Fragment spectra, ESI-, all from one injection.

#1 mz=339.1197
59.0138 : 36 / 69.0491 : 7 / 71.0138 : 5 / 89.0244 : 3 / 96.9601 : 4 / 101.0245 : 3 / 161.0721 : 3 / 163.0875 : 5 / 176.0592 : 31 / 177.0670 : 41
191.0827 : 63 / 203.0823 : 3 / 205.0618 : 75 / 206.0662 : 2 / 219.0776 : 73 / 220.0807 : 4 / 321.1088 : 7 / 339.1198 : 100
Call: C15H19N2O7-; most likely C15H20N2O7 as [M-H]-. No structure assigned. Class: Diazanaphthalenes. Estimated probability 0.90. Energy setting: 27.5.
Assigned peaks: 59.0138 C2H3O2- | 71.0138 C3H3O2- | 101.0245 C4H5O3- | 163.0875 C9H11N2O- | 176.0592 C9H8N2O2-• | 177.0670 C9H9N2O2- | 191.0827 C10H11N2O2- | 205.0618 C10H9N2O3- | 219.0776 C11H11N2O3- | 321.1088 C15H17N2O6- (H2O lost) | 339.1198 C15H19N2O7- (precursor)
Chance of each structure for C15H20N2O7 [M-H]-: Cc1cc2[nH]c(=O)c(=O)n(CC(O)C(O)C(O)CO)c2cc1CO (in silico): 0.09 | Cc1cc2c(cc1CO)[nH]c(=O)c(=O)n2CC(O)C(O)C(O)CO (in silico): 0.03 | other: 0.88

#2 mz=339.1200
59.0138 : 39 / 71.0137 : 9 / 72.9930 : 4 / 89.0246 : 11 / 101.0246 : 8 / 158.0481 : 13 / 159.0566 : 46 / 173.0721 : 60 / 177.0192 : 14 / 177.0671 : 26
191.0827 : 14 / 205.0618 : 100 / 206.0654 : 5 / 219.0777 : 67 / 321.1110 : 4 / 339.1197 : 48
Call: C15H19N2O7-; most likely C15H20N2O7 as [M-H]-. No structure assigned. Class: Diazanaphthalenes. Estimated probability 0.95. Energy setting: 27.5.
Assigned peaks: 59.0138 C2H3O2- | 71.0137 C3H3O2- | 89.0246 C3H5O3- | 101.0246 C4H5O3- | 158.0481 C9H6N2O-• | 159.0566 C9H7N2O- | 173.0721 C10H9N2O- | 177.0192 C9H5O4- | 177.0671 C9H9N2O2- | 191.0827 C10H11N2O2- | 205.0618 C10H9N2O3- | 219.0777 C11H11N2O3- | 339.1197 C15H19N2O7- (precursor)
Chance of each structure for C15H20N2O7 [M-H]-: Cc1cc2[nH]c(=O)c(=O)n(CC(O)C(O)C(O)CO)c2cc1CO (in silico): 0.09 | Cc1cc2c(cc1CO)[nH]c(=O)c(=O)n2CC(O)C(O)C(O)CO (in silico): 0.03 | other: 0.88

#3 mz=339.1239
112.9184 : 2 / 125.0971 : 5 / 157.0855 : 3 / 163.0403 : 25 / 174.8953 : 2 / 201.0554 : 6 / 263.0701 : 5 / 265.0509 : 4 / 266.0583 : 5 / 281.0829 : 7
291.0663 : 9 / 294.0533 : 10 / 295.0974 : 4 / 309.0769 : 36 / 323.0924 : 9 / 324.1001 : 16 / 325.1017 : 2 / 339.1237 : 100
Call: C20H19O5-; most likely C20H20O5 as [M-H]-. No structure assigned. Estimated probability 0.98. Energy setting: 27.5.
Assigned peaks: 125.0971 C8H13O- | 163.0403 C9H7O3- | 201.0554 C12H9O3- | 265.0509 C16H9O4- (C4H10O lost) | 266.0583 C16H10O4-• | 281.0829 C17H13O4- (C3H6O lost) | 291.0663 C18H11O4- (C2H8O lost) | 295.0974 C18H15O4- (C2H4O lost) | 309.0769 C18H13O5- (C2H6 lost) | 323.0924 C19H15O5- (CH4 lost) | 324.1001 C19H16O5-• | 339.1237 C20H19O5- (precursor)

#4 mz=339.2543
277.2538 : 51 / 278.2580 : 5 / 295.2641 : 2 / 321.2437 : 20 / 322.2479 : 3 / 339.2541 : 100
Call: C20H35O4-; most likely C20H36O4 as [M-H]-. No structure assigned. Class: Fatty Acyls. Estimated probability 0.92. Energy setting: 27.5.
Assigned peaks: 277.2538 C19H33O- (CH2O3 lost) | 295.2641 C19H35O2- (CO2 lost) | 321.2437 C20H33O3- (H2O lost) | 339.2541 C20H35O4- (precursor)

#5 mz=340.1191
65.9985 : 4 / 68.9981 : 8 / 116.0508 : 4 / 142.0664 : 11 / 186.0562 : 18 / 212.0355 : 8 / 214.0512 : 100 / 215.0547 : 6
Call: Ion formula probably C19H18NO5-. Estimated probability 0.85. Energy setting: 27.5.
Assigned peaks: 65.9985 C3NO- | 68.9981 C3HO2- | 116.0508 C8H6N- | 142.0664 C10H8N- | 186.0562 C11H8NO2- | 214.0512 C12H8NO3-

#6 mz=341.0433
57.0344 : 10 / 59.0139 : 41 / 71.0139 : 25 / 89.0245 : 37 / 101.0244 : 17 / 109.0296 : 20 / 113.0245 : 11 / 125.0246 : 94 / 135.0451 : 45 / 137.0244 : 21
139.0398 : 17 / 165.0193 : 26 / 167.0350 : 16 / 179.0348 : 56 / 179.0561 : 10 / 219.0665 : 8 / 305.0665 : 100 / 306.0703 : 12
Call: C15H14ClO7-; most likely C15H14O7 as [M+Cl]-. No structure assigned. Estimated probability 0.99. Energy setting: 27.5.
Assigned peaks: 57.0344 C3H5O- | 59.0139 C2H3O2- | 71.0139 C3H3O2- | 89.0245 C3H5O3- | 101.0244 C4H5O3- | 109.0296 C6H5O2- | 113.0245 C5H5O3- | 125.0246 C6H5O3- | 135.0451 C8H7O2- | 137.0244 C7H5O3- | 139.0398 C7H7O3- | 165.0193 C8H5O4- | 167.0350 C8H7O4- | 179.0348 C9H7O4- | 219.0665 C12H11O4- | 305.0665 C15H13O7- (HCl lost)
Chance of each structure for C15H14O7 [M+Cl]-: Epigallocatechin, Oc1cc(O)c2c(c1)OC(c1cc(O)c(O)c(O)c1)C(O)C2: 0.20 | 2-(3,4-dihydroxyphenyl)-2,4-dihydrochromene-3,3,5,7-tetrol, Oc1cc(O)c2c(c1)OC(c1ccc(O)c(O)c1)C(O)(O)C2: 0.06 | Oc1cc(O)c(C2Oc3cc(O)cc(O)c3CC2O)c(O)c1: 0.04 | 1,3-bis(2,4,6-trihydroxyphenyl)propan-2-one, O=C(Cc1c(O)cc(O)cc1O)Cc1c(O)cc(O)cc1O: 0.03 | other: 0.67

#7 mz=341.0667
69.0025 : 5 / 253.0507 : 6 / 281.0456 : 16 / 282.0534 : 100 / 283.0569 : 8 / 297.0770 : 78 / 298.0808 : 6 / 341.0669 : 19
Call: Composition C18H13O7-; not identified further. Estimated probability 1.00. Energy setting: 27.5.
Assigned peaks: 253.0507 C15H9O4- (C3H4O3 lost) | 281.0456 C16H9O5- (C2H4O2 lost) | 282.0534 C16H10O5-• | 297.0770 C17H13O5- (CO2 lost) | 341.0669 C18H13O7- (precursor)

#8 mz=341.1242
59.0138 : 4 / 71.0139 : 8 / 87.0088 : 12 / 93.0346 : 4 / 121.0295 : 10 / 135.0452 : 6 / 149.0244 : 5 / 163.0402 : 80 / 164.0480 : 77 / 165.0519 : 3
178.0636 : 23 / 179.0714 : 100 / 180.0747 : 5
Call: C16H21O8-; most likely C16H22O8 as [M-H]-. No structure assigned. Class: Organooxygen compounds. Estimated probability 0.95. Energy setting: 27.5.
Assigned peaks: 59.0138 C2H3O2- | 71.0139 C3H3O2- | 87.0088 C3H3O3- | 93.0346 C6H5O- | 121.0295 C7H5O2- | 135.0452 C8H7O2- | 149.0244 C8H5O3- | 163.0402 C9H7O3- | 164.0480 C9H8O3-• | 178.0636 C10H10O3-• | 179.0714 C10H11O3-
Chance of each structure for C16H22O8 [M-H]-: Sphalleroside A, C=CCc1cc(O)c(OC)c(OC2OC(CO)C(O)C(O)C2O)c1: 0.11 | C=CCc1cc(O)c(OC2OC(CO)C(O)C(O)C2O)c(OC)c1 (in silico): 0.06 | coniferin, COc1cc(C=CCO)ccc1OC1OC(CO)C(O)C(O)C1O: 0.06 | C=CCc1cc(OC)c(O)c(OC2OC(CO)C(O)C(O)C2O)c1 (in silico): 0.05 | other: 0.72

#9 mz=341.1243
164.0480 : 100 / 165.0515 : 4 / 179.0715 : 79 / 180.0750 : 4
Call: C16H21O8-; most likely C16H22O8 as [M-H]-. No structure assigned. Class: Organooxygen compounds. Estimated probability 0.99. Energy setting: 27.5.
Assigned peaks: 164.0480 C9H8O3-• | 179.0715 C10H11O3-
Chance of each structure for C16H22O8 [M-H]-: Sphalleroside A, C=CCc1cc(O)c(OC)c(OC2OC(CO)C(O)C(O)C2O)c1: 0.11 | C=CCc1cc(O)c(OC2OC(CO)C(O)C(O)C2O)c(OC)c1 (in silico): 0.06 | coniferin, COc1cc(C=CCO)ccc1OC1OC(CO)C(O)C(O)C1O: 0.06 | C=CCc1cc(OC)c(O)c(OC2OC(CO)C(O)C(O)C2O)c1 (in silico): 0.05 | other: 0.72

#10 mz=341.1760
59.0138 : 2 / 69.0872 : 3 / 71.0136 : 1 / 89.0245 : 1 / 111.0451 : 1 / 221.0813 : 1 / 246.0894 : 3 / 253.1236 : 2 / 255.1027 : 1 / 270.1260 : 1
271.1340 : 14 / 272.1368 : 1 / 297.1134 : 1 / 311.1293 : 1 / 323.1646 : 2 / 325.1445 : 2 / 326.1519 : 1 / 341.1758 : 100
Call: C21H25O4-; most likely C21H26O4 as [M-H]-. No structure assigned. Estimated probability 0.99. Energy setting: 27.5.
Assigned peaks: 59.0138 C2H3O2- | 71.0136 C3H3O2- | 89.0245 C3H5O3- | 111.0451 C6H7O2- | 221.0813 C12H13O4- | 246.0894 C14H14O4-• | 253.1236 C17H17O2- (C4H8O2 lost) | 255.1027 C16H15O3- (C5H10O lost) | 271.1340 C17H19O3- (C4H6O lost) | 297.1134 C18H17O4- (C3H8 lost) | 311.1293 C19H19O4- (C2H6 lost) | 323.1646 C21H23O3- (H2O lost) | 325.1445 C20H21O4- (CH4 lost) | 341.1758 C21H25O4- (precursor)

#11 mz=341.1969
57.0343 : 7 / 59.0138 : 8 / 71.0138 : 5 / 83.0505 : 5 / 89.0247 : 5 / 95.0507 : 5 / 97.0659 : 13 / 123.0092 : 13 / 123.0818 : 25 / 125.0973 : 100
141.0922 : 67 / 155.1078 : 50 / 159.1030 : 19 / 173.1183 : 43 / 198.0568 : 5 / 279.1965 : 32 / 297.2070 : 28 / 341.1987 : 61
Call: C18H29O6-; most likely C18H30O6 as [M-H]-. No structure assigned. Estimated probability 0.93. Energy setting: 27.5.
Assigned peaks: 57.0343 C3H5O- | 59.0138 C2H3O2- | 71.0138 C3H3O2- | 83.0505 C5H7O- | 89.0247 C3H5O3- | 95.0507 C6H7O- | 97.0659 C6H9O- | 123.0818 C8H11O- | 125.0973 C8H13O- | 141.0922 C8H13O2- | 155.1078 C9H15O2- | 159.1030 C8H15O3- | 173.1183 C9H17O3- | 279.1965 C17H27O3- (CH2O3 lost) | 297.2070 C17H29O4- (CO2 lost) | 341.1987 C18H29O6- (precursor)
Chance of each structure for C18H30O6 [M-H]-: O=C(O)CCCCCCCC(=O)C(=O)CCCCCCCC(=O)O (in silico): 0.07 | CC1CCCC(=O)OC(C)CCCC(=O)OC(C)CCCC(=O)O1: 0.03 | O=C1CCCCCCCC(=O)OOC(=O)CCCCCCCCO1 (in silico): 0.03 | other: 0.87

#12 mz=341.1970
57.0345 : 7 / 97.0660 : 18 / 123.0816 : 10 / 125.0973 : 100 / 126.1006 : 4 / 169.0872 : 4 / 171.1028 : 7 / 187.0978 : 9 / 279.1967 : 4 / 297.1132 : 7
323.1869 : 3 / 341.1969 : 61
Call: C18H29O6-; most likely C18H30O6 as [M-H]-. No structure assigned. Estimated probability 0.99. Energy setting: 27.5.
Assigned peaks: 57.0345 C3H5O- | 97.0660 C6H9O- | 123.0816 C8H11O- | 125.0973 C8H13O- | 171.1028 C9H15O3- | 187.0978 C9H15O4- | 279.1967 C17H27O3- (CH2O3 lost) | 341.1969 C18H29O6- (precursor)
Chance of each structure for C18H30O6 [M-H]-: O=C(O)CCCCCCCC(=O)C(=O)CCCCCCCC(=O)O (in silico): 0.19 | other: 0.81

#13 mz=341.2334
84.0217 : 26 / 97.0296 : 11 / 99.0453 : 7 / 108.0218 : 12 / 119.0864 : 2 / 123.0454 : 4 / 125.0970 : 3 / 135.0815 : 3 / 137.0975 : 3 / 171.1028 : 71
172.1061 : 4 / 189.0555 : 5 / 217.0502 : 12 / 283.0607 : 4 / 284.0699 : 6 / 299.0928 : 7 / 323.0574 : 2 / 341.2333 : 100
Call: C19H33O5-; most likely C19H34O5 as [M-H]-. No structure assigned. Class: Fatty Acyls. Estimated probability 0.94. Energy setting: 27.5.
Assigned peaks: 97.0296 C5H5O2- | 99.0453 C5H7O2- | 108.0218 C6H4O2-• | 123.0454 C7H7O2- | 125.0970 C8H13O- | 171.1028 C9H15O3- | 341.2333 C19H33O5- (precursor)

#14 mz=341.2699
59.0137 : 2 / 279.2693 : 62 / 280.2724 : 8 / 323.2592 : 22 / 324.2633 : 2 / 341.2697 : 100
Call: C20H37O4-; most likely C20H38O4 as [M-H]-. No structure assigned. Class: Fatty Acyls. Estimated probability 0.98. Energy setting: 27.5.
Assigned peaks: 279.2693 C19H35O- (CH2O3 lost) | 323.2592 C20H35O3- (H2O lost) | 341.2697 C20H37O4- (precursor)
Chance of each structure for C20H38O4 [M-H]-: Eicosanedioic acid, O=C(O)CCCCCCCCCCCCCCCCCCC(=O)O: 0.29 | 2,6,10,14-tetramethylhexadecanedioic acid, CC(CCCC(C)CCCC(C)C(=O)O)CCCC(C)CC(=O)O: 0.08 | other: 0.63

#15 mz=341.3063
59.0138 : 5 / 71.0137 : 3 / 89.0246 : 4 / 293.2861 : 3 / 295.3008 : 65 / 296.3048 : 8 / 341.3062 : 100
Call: Composition C21H41O3-; not identified further. Class: Fatty Acyls. Estimated probability 1.00. Energy setting: 27.5.
Assigned peaks: 59.0138 C2H3O2- | 71.0137 C3H3O2- | 89.0246 C3H5O3- | 293.2861 C20H37O- (CH4O2 lost) | 295.3008 C20H39O- (CH2O2 lost) | 341.3062 C21H41O3- (precursor)

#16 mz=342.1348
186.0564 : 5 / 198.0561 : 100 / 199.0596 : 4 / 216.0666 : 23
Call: Ion formula probably C19H20NO5-. Estimated probability 0.87. Energy setting: 27.5.
Assigned peaks: 186.0564 C11H8NO2- | 198.0561 C12H8NO2- | 216.0666 C12H10NO3-

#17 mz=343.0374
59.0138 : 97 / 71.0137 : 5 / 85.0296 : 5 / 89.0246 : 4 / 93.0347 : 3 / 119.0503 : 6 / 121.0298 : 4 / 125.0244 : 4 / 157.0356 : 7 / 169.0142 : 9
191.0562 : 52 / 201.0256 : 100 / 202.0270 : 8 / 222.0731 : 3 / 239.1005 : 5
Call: Not annotated. Energy setting: 27.5.

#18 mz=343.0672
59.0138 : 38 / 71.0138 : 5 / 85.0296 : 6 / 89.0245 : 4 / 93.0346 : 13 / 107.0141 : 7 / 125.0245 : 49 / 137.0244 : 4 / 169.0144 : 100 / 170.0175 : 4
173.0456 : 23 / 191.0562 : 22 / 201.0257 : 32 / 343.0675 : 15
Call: Composition C14H15O10-; not identified further. Class: Organooxygen compounds. Estimated probability 1.00. Energy setting: 27.5.
Assigned peaks: 59.0138 C2H3O2- | 71.0138 C3H3O2- | 85.0296 C4H5O2- | 89.0245 C3H5O3- | 93.0346 C6H5O- | 125.0245 C6H5O3- | 169.0144 C7H5O5- | 173.0456 C7H9O5- | 191.0562 C7H11O6- | 201.0257 C4H9O9- | 343.0675 C14H15O10- (precursor)

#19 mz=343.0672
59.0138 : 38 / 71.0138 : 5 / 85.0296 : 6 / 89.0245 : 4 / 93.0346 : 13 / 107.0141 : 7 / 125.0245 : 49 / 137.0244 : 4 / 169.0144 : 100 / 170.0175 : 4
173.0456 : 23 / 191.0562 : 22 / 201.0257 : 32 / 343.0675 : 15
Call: Composition C14H15O10-; not identified further. Class: Organooxygen compounds. Estimated probability 1.00. Energy setting: 27.5.
Assigned peaks: 59.0138 C2H3O2- | 71.0138 C3H3O2- | 85.0296 C4H5O2- | 89.0245 C3H5O3- | 93.0346 C6H5O- | 125.0245 C6H5O3- | 169.0144 C7H5O5- | 173.0456 C7H9O5- | 191.0562 C7H11O6- | 201.0257 C4H9O9- | 343.0675 C14H15O10- (precursor)

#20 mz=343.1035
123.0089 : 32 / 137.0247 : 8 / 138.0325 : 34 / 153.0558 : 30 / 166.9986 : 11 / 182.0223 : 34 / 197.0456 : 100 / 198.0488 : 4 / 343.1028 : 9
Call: C15H19O9-; most likely C15H20O9 as [M-H]-. No structure assigned. Class: Tannins. Estimated probability 0.99. Energy setting: 27.5.
Assigned peaks: 137.0247 C7H5O3- | 138.0325 C7H6O3-• | 153.0558 C8H9O3- | 182.0223 C8H6O5-• | 197.0456 C9H9O5- | 343.1028 C15H19O9- (precursor)

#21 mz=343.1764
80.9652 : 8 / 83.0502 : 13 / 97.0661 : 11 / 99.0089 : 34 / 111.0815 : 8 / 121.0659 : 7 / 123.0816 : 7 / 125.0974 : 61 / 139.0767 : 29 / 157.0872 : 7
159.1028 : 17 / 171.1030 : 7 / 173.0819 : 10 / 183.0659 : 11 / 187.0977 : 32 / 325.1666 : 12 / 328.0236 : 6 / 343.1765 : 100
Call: C17H27O7-; most likely C17H28O7 as [M-H]-. No structure assigned. Estimated probability 0.92. Energy setting: 27.5.
Assigned peaks: 83.0502 C5H7O- | 97.0661 C6H9O- | 99.0089 C4H3O3- | 111.0815 C7H11O- | 121.0659 C8H9O- | 123.0816 C8H11O- | 125.0974 C8H13O- | 139.0767 C8H11O2- | 157.0872 C8H13O3- | 159.1028 C8H15O3- | 171.1030 C9H15O3- | 173.0819 C8H13O4- | 183.0659 C9H11O4- | 187.0977 C9H15O4- | 325.1666 C17H25O6- (H2O lost) | 343.1765 C17H27O7- (precursor)

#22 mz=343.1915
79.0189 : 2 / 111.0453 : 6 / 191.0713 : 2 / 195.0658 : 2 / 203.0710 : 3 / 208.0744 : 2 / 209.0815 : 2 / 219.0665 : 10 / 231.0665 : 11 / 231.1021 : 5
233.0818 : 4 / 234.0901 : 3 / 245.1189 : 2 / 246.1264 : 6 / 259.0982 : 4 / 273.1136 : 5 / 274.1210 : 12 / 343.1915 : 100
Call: C21H27O4-; most likely C21H28O4 as [M-H]-. No structure assigned. Estimated probability 0.99. Energy setting: 27.5.
Assigned peaks: 79.0189 C5H3O- | 111.0453 C6H7O2- | 191.0713 C11H11O3- | 195.0658 C10H11O4- | 203.0710 C12H11O3- | 208.0744 C11H12O4-• | 209.0815 C11H13O4- | 219.0665 C12H11O4- | 231.0665 C13H11O4- | 231.1021 C14H15O3- | 233.0818 C13H13O4- | 234.0901 C13H14O4-• | 245.1189 C15H17O3- (C6H10O lost) | 246.1264 C15H18O3-• | 259.0982 C15H15O4- (C6H12 lost) | 273.1136 C16H17O4- (C5H10 lost) | 274.1210 C16H18O4-• | 343.1915 C21H27O4- (precursor)
Chance of each structure for C21H28O4 [M-H]-: CC(C)=CCC1(C)C(=O)C(C(=O)C(C)C)=C(O)C2=C1OC(C)(C)C=C2: 0.42 | Petiolin K, Cc1c(O)c(C(=O)C(C)C)c2c3c1OC(C)(C)C1CCC(C)(CC31)O2: 0.06 | C=C(C)C1CC23C(=O)C(C)(CC2C1(C)C)C(=O)C(C(=O)C(C)C)=C3O: 0.04 | CC(C)=CCC12CC(=C(C)C)C(C)(C1=O)C(O)=C(C(=O)C(C)C)C2=O (in silico): 0.03 | other: 0.45

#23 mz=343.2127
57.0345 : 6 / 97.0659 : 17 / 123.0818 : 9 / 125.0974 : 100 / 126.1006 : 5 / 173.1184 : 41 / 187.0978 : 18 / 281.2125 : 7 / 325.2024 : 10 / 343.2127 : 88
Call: Composition C18H31O6-; not identified further. Estimated probability 1.00. Energy setting: 27.5.
Assigned peaks: 57.0345 C3H5O- | 97.0659 C6H9O- | 123.0818 C8H11O- | 125.0974 C8H13O- | 173.1184 C9H17O3- | 187.0978 C9H15O4- | 281.2125 C17H29O3- (CH2O3 lost) | 325.2024 C18H29O5- (H2O lost) | 343.2127 C18H31O6- (precursor)

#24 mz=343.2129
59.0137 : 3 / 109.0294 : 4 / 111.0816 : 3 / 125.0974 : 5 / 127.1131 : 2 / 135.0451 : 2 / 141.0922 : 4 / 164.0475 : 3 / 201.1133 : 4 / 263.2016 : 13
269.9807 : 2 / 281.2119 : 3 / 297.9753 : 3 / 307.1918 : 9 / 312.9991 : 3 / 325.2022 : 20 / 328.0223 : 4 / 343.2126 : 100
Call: Composition C18H31O6-; not identified further. Estimated probability 1.00. Energy setting: 27.5.
Assigned peaks: 59.0137 C2H3O2- | 109.0294 C6H5O2- | 111.0816 C7H11O- | 125.0974 C8H13O- | 127.1131 C8H15O- | 135.0451 C8H7O2- | 141.0922 C8H13O2- | 164.0475 C9H8O3-• | 201.1133 C10H17O4- | 263.2016 C17H27O2- (CH4O4 lost) | 281.2119 C17H29O3- (CH2O3 lost) | 307.1918 C18H27O4- (2 H2O lost) | 325.2022 C18H29O5- (H2O lost) | 343.2126 C18H31O6- (precursor)

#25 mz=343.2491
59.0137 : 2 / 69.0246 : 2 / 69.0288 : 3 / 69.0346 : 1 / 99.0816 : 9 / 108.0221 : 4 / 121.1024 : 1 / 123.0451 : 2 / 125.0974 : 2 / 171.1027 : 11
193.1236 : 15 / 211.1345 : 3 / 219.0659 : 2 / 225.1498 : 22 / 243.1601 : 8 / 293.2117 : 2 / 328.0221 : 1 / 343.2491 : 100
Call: C19H35O5-; most likely C19H36O5 as [M-H]-. No structure assigned. Class: Fatty Acyls. Estimated probability 0.97. Energy setting: 27.5.
Assigned peaks: 59.0137 C2H3O2- | 69.0346 C4H5O- | 99.0816 C6H11O- | 108.0221 C6H4O2-• | 121.1024 C9H13- | 123.0451 C7H7O2- | 125.0974 C8H13O- | 171.1027 C9H15O3- | 211.1345 C12H19O3- | 225.1498 C13H21O3- | 243.1601 C13H23O4- | 293.2117 C18H29O3- (CH6O2 lost) | 343.2491 C19H35O5- (precursor)
Chance of each structure for C19H36O5 [M-H]-: 9,13-dihydroxy-12-methoxyoctadec-10-enoic acid, CCCCCC(O)C(C=CC(O)CCCCCCCC(=O)O)OC: 0.30 | 9,13-dihydroxy-10-methoxyoctadec-11-enoic acid, CCCCCC(O)C=CC(OC)C(O)CCCCCCCC(=O)O: 0.05 | 12,13-dihydroxy-11-methoxy-9-octadecenoic acid, CCCCCC(O)C(O)C(C=CCCCCCCCC(=O)O)OC: 0.04 | other: 0.61

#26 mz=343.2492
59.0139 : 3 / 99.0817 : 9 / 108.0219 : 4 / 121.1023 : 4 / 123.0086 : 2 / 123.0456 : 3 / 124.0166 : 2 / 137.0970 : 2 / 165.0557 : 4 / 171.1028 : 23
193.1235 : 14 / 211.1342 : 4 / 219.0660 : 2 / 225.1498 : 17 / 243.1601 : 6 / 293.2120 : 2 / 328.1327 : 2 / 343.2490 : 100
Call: C19H35O5-; most likely C19H36O5 as [M-H]-. No structure assigned. Class: Fatty Acyls. Estimated probability 0.96. Energy setting: 27.5.
Assigned peaks: 59.0139 C2H3O2- | 99.0817 C6H11O- | 108.0219 C6H4O2-• | 121.1023 C9H13- | 123.0456 C7H7O2- | 137.0970 C9H13O- | 165.0557 C9H9O3- | 171.1028 C9H15O3- | 211.1342 C12H19O3- | 225.1498 C13H21O3- | 243.1601 C13H23O4- | 293.2120 C18H29O3- (CH6O2 lost) | 343.2490 C19H35O5- (precursor)
Chance of each structure for C19H36O5 [M-H]-: 9,13-dihydroxy-12-methoxyoctadec-10-enoic acid, CCCCCC(O)C(C=CC(O)CCCCCCCC(=O)O)OC: 0.30 | 9,13-dihydroxy-10-methoxyoctadec-11-enoic acid, CCCCCC(O)C=CC(OC)C(O)CCCCCCCC(=O)O: 0.05 | 12,13-dihydroxy-11-methoxy-9-octadecenoic acid, CCCCCC(O)C(O)C(C=CCCCCCCCC(=O)O)OC: 0.04 | other: 0.61

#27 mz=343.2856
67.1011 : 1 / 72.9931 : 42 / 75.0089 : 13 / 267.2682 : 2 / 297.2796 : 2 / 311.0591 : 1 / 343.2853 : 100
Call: C20H39O4-; most likely C20H40O4 as [M-H]-. No structure assigned. Class: Fatty Acyls. Estimated probability 0.99. Energy setting: 27.5.
Assigned peaks: 72.9931 C2HO3- | 75.0089 C2H3O3- | 297.2796 C19H37O2- (CH2O2 lost) | 343.2853 C20H39O4- (precursor)
Chance of each structure for C20H40O4 [M-H]-: 2,3-dihydroxyicosanoic acid, CCCCCCCCCCCCCCCCCC(O)C(O)C(=O)O: 0.46 | 2,3-dihydroxy-3,7,11,15-tetramethylhexadecanoic acid, CC(C)CCCC(C)CCCC(C)CCCC(C)(O)C(O)C(=O)O: 0.15 | other: 0.39

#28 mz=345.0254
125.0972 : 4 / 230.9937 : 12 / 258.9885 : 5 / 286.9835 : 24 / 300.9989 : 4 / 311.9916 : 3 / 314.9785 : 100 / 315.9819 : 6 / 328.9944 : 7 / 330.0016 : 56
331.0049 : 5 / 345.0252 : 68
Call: C16H9O9-; most likely C16H10O9 as [M-H]-. No structure assigned. Estimated probability 0.99. Energy setting: 27.5.

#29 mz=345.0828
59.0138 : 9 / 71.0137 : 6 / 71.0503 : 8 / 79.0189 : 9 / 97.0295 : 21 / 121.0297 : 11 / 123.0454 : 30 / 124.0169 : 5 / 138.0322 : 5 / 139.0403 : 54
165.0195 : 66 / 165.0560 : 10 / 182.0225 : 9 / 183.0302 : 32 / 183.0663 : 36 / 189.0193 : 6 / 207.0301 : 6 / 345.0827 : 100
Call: C14H17O10-; most likely C14H18O10 as [M-H]-. No structure assigned. Estimated probability 0.99. Energy setting: 27.5.
Assigned peaks: 59.0138 C2H3O2- | 71.0137 C3H3O2- | 71.0503 C4H7O- | 79.0189 C5H3O- | 97.0295 C5H5O2- | 121.0297 C7H5O2- | 123.0454 C7H7O2- | 139.0403 C7H7O3- | 165.0195 C8H5O4- | 165.0560 C9H9O3- | 182.0225 C8H6O5-• | 183.0302 C8H7O5- | 183.0663 C9H11O4- | 207.0301 C10H7O5- | 345.0827 C14H17O10- (precursor)

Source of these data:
Study organism: Callistemon rigidus
Mass spectrometer: Q Exactive
Dataset: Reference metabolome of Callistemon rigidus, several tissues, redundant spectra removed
